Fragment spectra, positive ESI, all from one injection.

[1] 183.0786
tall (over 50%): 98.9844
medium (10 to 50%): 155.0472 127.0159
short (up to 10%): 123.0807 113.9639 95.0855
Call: Best structure, with high confidence: Triethyl phosphate, CCOP(=O)(OCC)OCC (C6H15O4P, [M+H]+). RT = 3.1 min.
Possible structures for C6H15O4P [M+H]+ (probability): Triethyl phosphate, CCOP(=O)(OCC)OCC, p=0.98; something else, p=0.02
Assigned peaks: 98.9844 H4O4P+ (loss of C6H12); 127.0159 C2H8O4P+ (loss of C4H8); 155.0472 C4H12O4P+ (loss of C2H4)

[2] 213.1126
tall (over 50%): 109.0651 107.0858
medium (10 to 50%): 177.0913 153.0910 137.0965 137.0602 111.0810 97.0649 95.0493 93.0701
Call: Composition C11H17O4+; not identified further. RT = 2.6 min.
Assigned peaks: 93.0701 C7H9+; 95.0493 C6H7O+; 97.0649 C6H9O+; 107.0858 C8H11+; 109.0651 C7H9O+; 111.0810 C7H11O+; 137.0602 C8H9O2+ (loss of C3H8O2); 137.0965 C9H13O+ (loss of C2H4O3); 153.0910 C9H13O2+ (loss of C2H4O2); 177.0913 C11H13O2+ (loss of 2 H2O)

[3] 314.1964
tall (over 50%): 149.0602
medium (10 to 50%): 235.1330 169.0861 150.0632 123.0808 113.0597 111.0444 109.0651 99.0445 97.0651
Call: Likely formula C16H24O5 ([M+NH4]+, ion C16H28NO5+). RT = 3.1 min.
Assigned peaks: 97.0651 C6H9O+; 99.0445 C5H7O2+; 109.0651 C7H9O+; 111.0444 C6H7O2+; 113.0597 C6H9O2+; 149.0602 C9H9O2+; 169.0861 C9H13O3+; 235.1330 C14H19O3+ (loss of C2H9NO2)

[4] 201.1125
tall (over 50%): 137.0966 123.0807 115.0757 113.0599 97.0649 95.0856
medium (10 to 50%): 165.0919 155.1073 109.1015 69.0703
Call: Composition C10H17O4+; not identified further. RT = 2.6 min.
Assigned peaks: 69.0703 C5H9+; 95.0856 C7H11+; 97.0649 C6H9O+; 109.1015 C8H13+ (loss of C2H4O4); 113.0599 C6H9O2+ (loss of C4H8O2); 115.0757 C6H11O2+ (loss of C4H6O2); 137.0966 C9H13O+ (loss of CH2O2 + H2O); 155.1073 C9H15O2+ (loss of CH2O2); 165.0919 C10H13O2+ (loss of 2 H2O)

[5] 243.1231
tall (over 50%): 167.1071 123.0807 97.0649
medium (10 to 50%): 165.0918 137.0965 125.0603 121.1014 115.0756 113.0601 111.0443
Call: Likely formula C12H18O5 ([M+H]+, ion C12H19O5+). RT = 2.6 min.
Assigned peaks: 97.0649 C6H9O+; 111.0443 C6H7O2+; 113.0601 C6H9O2+; 115.0756 C6H11O2+; 121.1014 C9H13+; 125.0603 C7H9O2+; 137.0965 C9H13O+; 165.0918 C10H13O2+ (loss of C2H6O3); 167.1071 C10H15O2+ (loss of C2H4O3)

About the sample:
Mass spectrometer: Q Exactive
Sample metadata: run type: blank; method: C18 LC-MS/MS positive mode DDA, Q Exactive
Project: phase 3 300 human teeth samples
